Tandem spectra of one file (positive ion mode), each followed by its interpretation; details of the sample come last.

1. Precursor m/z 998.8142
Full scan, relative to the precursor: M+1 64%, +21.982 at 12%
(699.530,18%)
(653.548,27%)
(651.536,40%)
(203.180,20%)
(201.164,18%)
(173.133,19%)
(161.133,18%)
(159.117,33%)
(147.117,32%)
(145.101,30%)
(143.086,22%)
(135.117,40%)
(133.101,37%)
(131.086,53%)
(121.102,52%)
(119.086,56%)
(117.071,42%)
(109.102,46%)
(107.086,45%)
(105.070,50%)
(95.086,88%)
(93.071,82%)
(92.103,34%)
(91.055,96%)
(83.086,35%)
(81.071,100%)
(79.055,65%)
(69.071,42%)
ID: Main product ions: 95.086 C7H11+, 93.071 C7H9+, 91.055 C7H7+, 81.071 C6H9+. Tentative composition C65H108NO6+. Eluted at 3.5 min. CE 30.

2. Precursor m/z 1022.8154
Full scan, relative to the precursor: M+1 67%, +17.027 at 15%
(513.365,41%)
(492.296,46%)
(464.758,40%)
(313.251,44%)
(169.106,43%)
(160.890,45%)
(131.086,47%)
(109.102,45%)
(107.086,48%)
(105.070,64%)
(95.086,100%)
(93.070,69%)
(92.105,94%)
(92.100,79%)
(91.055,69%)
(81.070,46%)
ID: Ion formula C65H109NNaO6+; adduct and structure open. This ion alone may not settle the call. (p = 0.93). Eluted at 3.5 min. CE 30.

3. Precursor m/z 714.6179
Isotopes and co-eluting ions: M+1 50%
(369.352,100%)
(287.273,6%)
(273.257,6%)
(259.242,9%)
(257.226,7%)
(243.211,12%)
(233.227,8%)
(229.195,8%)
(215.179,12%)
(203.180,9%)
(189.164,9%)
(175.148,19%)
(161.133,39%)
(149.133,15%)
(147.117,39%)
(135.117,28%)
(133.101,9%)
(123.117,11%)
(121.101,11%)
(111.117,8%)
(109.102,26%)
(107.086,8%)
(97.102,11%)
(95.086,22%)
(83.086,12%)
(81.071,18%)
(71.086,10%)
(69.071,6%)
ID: CE 22:6, C49H76O2, [M+NH4]+; cholesteryl ester by its class-specific fragments. Eluted at 3.5 min. CE 30.

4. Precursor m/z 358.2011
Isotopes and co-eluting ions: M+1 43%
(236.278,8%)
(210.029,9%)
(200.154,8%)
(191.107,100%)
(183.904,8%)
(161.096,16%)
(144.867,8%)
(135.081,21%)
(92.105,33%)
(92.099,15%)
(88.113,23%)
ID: Ion formula C21H28NO4+; adduct and structure open. This ion alone may not settle the call. (p = 0.97). Eluted at 3.6 min. CE 30.

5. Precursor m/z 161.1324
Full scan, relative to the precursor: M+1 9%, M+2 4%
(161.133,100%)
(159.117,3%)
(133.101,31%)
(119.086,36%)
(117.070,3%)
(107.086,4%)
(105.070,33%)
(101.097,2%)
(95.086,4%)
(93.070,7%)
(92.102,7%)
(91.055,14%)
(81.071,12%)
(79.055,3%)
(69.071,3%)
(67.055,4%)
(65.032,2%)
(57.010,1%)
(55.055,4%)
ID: Ion formula C12H17+; adduct and structure open. (p = 0.99). Eluted at 3.6 min. CE 30.

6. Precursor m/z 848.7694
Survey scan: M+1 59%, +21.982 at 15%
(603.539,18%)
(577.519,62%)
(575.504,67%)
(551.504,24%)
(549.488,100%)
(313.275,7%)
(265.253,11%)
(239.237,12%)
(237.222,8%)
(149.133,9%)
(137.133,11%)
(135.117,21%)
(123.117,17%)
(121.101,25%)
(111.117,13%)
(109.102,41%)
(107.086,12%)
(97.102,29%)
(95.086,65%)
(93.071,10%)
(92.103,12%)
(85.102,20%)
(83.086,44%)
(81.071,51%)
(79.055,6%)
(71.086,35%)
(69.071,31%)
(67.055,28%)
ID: [M+NH4]+ of TG 50:2, C53H98O6 (rule-based lipid annotation). Eluted at 3.6 min. CE 30.

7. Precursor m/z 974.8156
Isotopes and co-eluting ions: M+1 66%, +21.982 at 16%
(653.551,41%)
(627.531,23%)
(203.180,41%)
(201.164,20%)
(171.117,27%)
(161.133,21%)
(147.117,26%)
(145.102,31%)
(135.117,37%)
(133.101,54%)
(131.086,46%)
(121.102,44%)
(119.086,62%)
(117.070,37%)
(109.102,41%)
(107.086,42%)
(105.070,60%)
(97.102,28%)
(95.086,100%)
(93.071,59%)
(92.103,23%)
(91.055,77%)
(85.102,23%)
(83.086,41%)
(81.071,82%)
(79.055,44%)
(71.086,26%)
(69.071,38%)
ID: Ion formula C61H109NNaO6+; adduct and structure open. This ion alone may not settle the call. (p = 0.95). Eluted at 3.6 min. CE 30.

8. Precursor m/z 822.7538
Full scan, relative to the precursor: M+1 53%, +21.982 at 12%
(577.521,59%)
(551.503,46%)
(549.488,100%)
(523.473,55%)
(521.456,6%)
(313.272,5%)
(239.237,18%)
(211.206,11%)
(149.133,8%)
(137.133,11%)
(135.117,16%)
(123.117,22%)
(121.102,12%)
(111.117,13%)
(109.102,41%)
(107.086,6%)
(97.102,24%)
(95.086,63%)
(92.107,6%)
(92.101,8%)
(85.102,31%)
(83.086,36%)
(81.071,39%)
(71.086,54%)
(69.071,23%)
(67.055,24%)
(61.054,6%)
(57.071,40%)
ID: Lipid: TG 48:1 (C51H96O6, [M+NH4]+). Eluted at 3.6 min. CE 30.

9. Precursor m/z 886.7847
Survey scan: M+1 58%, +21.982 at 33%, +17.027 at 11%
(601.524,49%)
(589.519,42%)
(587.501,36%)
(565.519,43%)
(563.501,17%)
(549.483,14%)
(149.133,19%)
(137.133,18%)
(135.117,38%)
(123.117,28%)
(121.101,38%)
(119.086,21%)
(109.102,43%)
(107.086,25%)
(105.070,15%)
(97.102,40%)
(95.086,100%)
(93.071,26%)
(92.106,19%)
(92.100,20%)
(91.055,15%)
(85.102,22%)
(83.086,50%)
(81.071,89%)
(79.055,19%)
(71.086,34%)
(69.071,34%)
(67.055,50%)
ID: Ion formula C54H105NNaO6+; adduct and structure open. This ion alone may not settle the call. (p = 0.94). Eluted at 3.6 min. CE 30.

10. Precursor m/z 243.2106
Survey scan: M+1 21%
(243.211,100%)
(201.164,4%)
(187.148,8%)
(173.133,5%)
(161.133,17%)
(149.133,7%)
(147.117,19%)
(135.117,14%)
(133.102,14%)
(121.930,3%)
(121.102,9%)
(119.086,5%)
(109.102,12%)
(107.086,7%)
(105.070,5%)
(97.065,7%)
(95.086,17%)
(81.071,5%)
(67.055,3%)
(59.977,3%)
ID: Ion formula C18H27+; adduct and structure open. (p = 1.00). Eluted at 3.6 min. CE 30.

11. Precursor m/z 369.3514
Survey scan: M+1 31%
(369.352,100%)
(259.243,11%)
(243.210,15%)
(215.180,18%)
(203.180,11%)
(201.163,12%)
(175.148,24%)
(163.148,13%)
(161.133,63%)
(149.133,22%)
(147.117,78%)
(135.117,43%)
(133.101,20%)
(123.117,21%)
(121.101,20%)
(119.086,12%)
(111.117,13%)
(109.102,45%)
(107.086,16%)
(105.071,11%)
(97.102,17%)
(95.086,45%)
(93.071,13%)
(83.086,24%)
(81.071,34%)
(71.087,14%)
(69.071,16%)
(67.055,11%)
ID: Ion formula C27H45+; adduct and structure open. Class: Steroids and steroid derivatives. Possibly formed in the source. (p = 1.00). Eluted at 3.6 min. CE 30.

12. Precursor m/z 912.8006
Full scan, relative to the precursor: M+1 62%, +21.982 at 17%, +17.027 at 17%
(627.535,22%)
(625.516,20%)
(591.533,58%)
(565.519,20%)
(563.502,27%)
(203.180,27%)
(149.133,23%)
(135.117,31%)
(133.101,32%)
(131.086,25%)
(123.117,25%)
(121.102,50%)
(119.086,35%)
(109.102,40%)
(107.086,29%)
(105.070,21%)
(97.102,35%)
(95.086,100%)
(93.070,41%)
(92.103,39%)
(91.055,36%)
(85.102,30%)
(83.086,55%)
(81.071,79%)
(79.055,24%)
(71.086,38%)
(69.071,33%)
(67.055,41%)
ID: Ion formula C56H107NNaO6+; adduct and structure open. This ion alone may not settle the call. (p = 0.92). Eluted at 3.6 min. CE 30.

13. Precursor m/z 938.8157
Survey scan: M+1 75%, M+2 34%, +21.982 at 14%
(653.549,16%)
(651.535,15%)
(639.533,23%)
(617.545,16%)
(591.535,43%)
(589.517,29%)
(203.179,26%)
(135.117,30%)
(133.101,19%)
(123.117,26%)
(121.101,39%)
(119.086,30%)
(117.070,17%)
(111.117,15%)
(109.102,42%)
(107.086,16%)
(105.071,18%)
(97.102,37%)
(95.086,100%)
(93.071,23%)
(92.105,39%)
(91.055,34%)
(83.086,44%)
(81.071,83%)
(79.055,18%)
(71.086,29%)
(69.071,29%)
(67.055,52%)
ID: Lipid: TG 57:6 (C60H104O6, [M+NH4]+). Eluted at 3.6 min. CE 30.

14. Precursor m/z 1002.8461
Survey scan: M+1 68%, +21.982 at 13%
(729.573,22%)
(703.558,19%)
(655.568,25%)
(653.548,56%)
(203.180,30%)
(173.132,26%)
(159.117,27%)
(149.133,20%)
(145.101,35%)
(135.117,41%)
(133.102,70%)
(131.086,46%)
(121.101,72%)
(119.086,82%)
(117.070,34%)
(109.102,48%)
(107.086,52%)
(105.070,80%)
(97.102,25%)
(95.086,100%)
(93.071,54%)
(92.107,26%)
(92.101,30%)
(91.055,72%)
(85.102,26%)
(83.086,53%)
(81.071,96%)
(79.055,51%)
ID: Ion formula C65H112NO6+; adduct and structure open. Class: Glycerolipids. (p = 0.99). Eluted at 3.6 min. CE 30.

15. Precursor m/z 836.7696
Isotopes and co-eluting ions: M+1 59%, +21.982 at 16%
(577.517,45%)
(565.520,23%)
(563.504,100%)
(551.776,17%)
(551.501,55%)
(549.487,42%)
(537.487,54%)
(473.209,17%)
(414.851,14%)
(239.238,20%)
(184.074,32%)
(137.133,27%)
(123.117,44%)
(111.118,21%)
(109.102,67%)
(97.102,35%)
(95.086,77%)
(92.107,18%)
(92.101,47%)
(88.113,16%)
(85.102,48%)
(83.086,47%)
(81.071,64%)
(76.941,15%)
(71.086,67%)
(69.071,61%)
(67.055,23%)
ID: Level 4: C52H102NO6+. Eluted at 3.6 min. CE 30.

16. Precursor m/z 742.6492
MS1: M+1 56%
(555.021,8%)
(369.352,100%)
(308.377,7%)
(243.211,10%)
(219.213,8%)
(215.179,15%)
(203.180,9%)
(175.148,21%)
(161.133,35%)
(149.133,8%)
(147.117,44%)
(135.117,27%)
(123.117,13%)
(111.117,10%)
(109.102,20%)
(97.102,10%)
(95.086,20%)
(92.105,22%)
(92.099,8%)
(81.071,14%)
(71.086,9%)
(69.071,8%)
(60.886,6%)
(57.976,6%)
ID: Lipid: CE 24:6 (C51H80O2, [M+NH4]+). Eluted at 3.6 min. CE 30.

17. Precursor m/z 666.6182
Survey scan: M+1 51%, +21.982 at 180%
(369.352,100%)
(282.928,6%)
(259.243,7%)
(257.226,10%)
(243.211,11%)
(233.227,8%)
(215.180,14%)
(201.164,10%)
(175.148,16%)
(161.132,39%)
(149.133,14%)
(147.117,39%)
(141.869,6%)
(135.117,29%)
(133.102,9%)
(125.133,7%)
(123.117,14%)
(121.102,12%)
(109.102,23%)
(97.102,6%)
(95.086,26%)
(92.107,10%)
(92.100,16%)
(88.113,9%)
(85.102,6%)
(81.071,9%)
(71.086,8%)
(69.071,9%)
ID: Main product ions: 369.352 C27H45+, 147.117 C11H15+, 135.117 C10H15+, 95.086 C7H11+. Level 3: CE 18:2 | C45H76O2 | [M+NH4]+. Eluted at 3.6 min. CE 30.

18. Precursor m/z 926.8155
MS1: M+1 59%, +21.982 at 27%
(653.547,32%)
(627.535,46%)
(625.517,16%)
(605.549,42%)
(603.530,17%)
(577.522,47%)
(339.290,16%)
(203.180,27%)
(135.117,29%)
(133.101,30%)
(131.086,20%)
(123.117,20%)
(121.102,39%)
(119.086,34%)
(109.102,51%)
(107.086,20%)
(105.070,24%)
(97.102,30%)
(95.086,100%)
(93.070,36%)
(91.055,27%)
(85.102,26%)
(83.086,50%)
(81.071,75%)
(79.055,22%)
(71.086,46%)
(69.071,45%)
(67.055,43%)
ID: Ion formula C57H109NNaO6+; adduct and structure open. This ion alone may not settle the call. (p = 0.97). Eluted at 3.6 min. CE 30.

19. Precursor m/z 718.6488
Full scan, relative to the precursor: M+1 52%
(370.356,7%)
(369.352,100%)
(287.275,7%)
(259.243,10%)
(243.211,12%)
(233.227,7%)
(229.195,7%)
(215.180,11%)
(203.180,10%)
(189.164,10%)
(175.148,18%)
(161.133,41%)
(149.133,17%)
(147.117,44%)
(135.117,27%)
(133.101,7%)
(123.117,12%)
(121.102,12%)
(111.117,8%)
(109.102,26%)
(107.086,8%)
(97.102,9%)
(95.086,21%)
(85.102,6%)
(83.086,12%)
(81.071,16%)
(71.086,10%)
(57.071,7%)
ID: Peaks explained: 369.352 C27H45+, 161.133 C12H17+, 147.117 C11H15+, 135.117 C10H15+. Level 3: CE 22:4 | C49H80O2 | [M+NH4]+. The chain is known only by its carbons and double bonds. Eluted at 3.6 min. CE 30.

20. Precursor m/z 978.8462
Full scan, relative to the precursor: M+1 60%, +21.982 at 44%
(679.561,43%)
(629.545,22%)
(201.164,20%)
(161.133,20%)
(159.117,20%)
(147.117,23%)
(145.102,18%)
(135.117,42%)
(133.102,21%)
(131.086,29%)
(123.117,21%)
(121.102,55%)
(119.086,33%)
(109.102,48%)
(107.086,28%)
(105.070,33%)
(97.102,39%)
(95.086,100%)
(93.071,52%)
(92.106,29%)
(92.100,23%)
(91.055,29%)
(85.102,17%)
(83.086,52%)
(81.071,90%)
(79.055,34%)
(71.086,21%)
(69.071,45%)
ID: Tentative composition C63H112NO6+. Eluted at 3.6 min. CE 30.

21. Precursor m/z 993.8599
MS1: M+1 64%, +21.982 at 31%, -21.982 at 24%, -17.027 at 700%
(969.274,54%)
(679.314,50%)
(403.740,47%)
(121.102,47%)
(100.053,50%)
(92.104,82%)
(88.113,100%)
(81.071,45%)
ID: Ion formula C63H113N2O6+; adduct and structure open. This ion alone may not settle the call. (p = 0.98). Eluted at 3.6 min. CE 30.

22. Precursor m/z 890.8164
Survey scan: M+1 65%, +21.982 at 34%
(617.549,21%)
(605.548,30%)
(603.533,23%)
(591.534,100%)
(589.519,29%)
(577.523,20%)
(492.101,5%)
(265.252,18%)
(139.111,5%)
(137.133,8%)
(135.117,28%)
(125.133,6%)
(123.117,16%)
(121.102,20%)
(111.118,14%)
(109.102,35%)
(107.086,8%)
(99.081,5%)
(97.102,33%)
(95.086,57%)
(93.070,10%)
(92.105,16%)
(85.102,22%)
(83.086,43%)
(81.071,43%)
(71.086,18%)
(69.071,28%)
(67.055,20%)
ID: Fragments: 589.519 C38H69O4+, 109.102 C8H13+, 97.102 C7H13+, 95.086 C7H11+, 83.086 C6H11+, 81.071 C6H9+. Lipid: TG 53:2 (C56H104O6, [M+NH4]+). Eluted at 3.6 min. CE 30.

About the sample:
Source: Homo sapiens
MS platform: Thermo Q Exactive Orbitrap
Material: melanoma cells
Method: positive ion mode, C18 reversed phase
Strain: A375
Extract: methanol
This injection: chromatography: Reversed phase; Phenomenex Kinetex C18 (30 x 2.1mm,1.7 um)
Data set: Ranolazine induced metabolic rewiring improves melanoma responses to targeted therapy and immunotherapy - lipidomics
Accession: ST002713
